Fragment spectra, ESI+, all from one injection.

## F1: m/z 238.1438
m/z 55.0548, Int. 10 (C4H7+)
m/z 70.0653, Int. 4 (C4H8N+)
m/z 72.0811, Int. 2 (C4H10N+)
m/z 83.0494, Int. 4 (C5H7O+)
m/z 87.0442, Int. 6 (C4H7O2+)
m/z 89.0599, Int. 5
m/z 101.0599, Int. 14 (C5H9O2+)
m/z 120.0807, Int. 11 (C8H10N+)
m/z 136.0757, Int. 4 (C8H10NO+)
m/z 137.1070, Int. 2
m/z 138.0550, Int. 3 (C7H8NO2+)
m/z 138.0915, Int. 31 (C8H12NO+)
m/z 143.0162, Int. 1
m/z 146.0598, Int. 1
m/z 152.0708, Int. 4 (C8H10NO2+ (loss of C5H10O))
m/z 161.0819, Int. 2
m/z 164.0705, Int. 2 (C9H10NO2+ (loss of C4H10O))
m/z 192.0654, Int. 6
m/z 192.1021, Int. 6 (C11H14NO2+ (loss of C2H6O))
m/z 220.0966, Int. 1
m/z 220.1329, Int. 2 (C13H18NO2+ (loss of H2O))
m/z 238.1440, Int. 100 (precursor)
-> Likely formula C13H19NO3 ([M+H]+, ion C13H20NO3+). Retention time: 29 s.

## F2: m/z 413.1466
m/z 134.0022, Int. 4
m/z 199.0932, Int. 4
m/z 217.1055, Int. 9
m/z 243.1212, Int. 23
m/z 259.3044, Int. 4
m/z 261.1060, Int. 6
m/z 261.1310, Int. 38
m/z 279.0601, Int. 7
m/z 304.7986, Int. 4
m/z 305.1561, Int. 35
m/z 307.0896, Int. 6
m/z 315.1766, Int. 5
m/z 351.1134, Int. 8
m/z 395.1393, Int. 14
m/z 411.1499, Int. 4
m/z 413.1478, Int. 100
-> No annotation. Retention time: 38 s.

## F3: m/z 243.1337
m/z 83.0605, Int. 11 (C4H7N2+)
m/z 84.0445, Int. 66 (C4H6NO+)
m/z 86.0965, Int. 100 (C5H12N+)
m/z 98.0964, Int. 3
m/z 129.0659, Int. 13 (C5H9N2O2+)
m/z 132.1020, Int. 64 (C6H14NO2+)
m/z 141.0659, Int. 7 (C6H9N2O2+)
m/z 197.1286, Int. 54 (C10H17N2O2+ (loss of CH2O2))
m/z 225.1605, Int. 4
m/z 243.1339, Int. 12 (precursor)
-> Likely formula C11H18N2O4 ([M+H]+, ion C11H19N2O4+). Likely class: Carboxylic acids and derivatives. Retention time: 39 s.
Chance of each structure for C11H18N2O4 [M+H]+: 3-(5-butan-2-yl-3,6-dioxopiperazin-2-yl)propanoic acid, CCC(C)C1NC(=O)C(CCC(=O)O)NC1=O (0.07); PyroglutamylIsoleucine, CCC(C)C(NC(=O)C1CCC(=O)N1)C(=O)O (0.06); Pyroglutamylleucine, CC(C)CC(NC(=O)C1CCC(=O)N1)C(=O)O (0.05); other (0.82)

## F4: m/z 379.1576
m/z 123.9054, Int. 4
m/z 135.0445, Int. 5 (C8H7O2+)
m/z 150.1220, Int. 5
m/z 210.9900, Int. 5
m/z 261.1320, Int. 10 (C10H22NaO6+)
m/z 361.1472, Int. 89 (C14H26NaO9+ (loss of H2O))
m/z 362.1512, Int. 5
m/z 379.1569, Int. 100 (precursor)
-> The ion is C14H28NaO10+. Retention time: 114 s.

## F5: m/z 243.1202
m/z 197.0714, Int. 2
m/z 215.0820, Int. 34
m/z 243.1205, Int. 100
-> Unknown. Retention time: 110 s.

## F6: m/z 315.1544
m/z 84.0445, Int. 7 (C4H6NO+)
m/z 84.0808, Int. 6 (C5H10N+)
m/z 86.0967, Int. 10 (C5H12N+)
m/z 89.9264, Int. 5
m/z 90.0433, Int. 4
m/z 90.0550, Int. 10 (C3H8NO2+)
m/z 101.0595, Int. 7 (C5H9O2+)
m/z 114.0667, Int. 7
m/z 167.0822, Int. 7 (C8H11N2O2+)
m/z 185.0925, Int. 11 (C8H13N2O3+)
m/z 196.1205, Int. 9 (C10H16N2O2+•)
m/z 197.1276, Int. 21 (C10H17N2O2+)
m/z 225.1244, Int. 27 (C11H17N2O3+ (loss of C3H6O3))
m/z 269.0316, Int. 11
m/z 286.1515, Int. 45 (C13H22N2O5+•)
m/z 297.0895, Int. 6
m/z 297.1435, Int. 7 (C14H21N2O5+ (loss of H2O))
m/z 315.1551, Int. 100 (precursor)
-> Ion formula probably C14H23N2O6+. Retention time: 36 s.

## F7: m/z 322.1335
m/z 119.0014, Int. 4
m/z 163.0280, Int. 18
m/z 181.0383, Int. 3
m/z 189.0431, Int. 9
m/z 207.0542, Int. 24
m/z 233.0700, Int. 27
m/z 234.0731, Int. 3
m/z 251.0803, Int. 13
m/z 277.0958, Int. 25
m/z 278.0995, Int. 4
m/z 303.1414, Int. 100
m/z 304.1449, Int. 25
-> Unassigned. Retention time: 97 s.

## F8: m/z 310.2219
m/z 87.0441, Int. 3 (C4H7O2+)
m/z 89.0599, Int. 31 (C4H9O2+)
m/z 90.0634, Int. 1
m/z 133.0861, Int. 12
m/z 177.1121, Int. 6
m/z 283.1755, Int. 2
m/z 310.2224, Int. 100 (precursor)
-> Formula only (level 4): ion C14H32NO6+; adduct uncertain. Retention time: 136 s.

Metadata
Organism: Homo sapiens
MS platform: Q Exactive
This injection: method: C18 RP-UHPLC Q Exactive positive; swab type: S1; extract: 90% ethanol; material: feces
Data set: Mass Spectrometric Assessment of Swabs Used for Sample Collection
Tags: Swab, metabolomics, GNPS, feces
Repository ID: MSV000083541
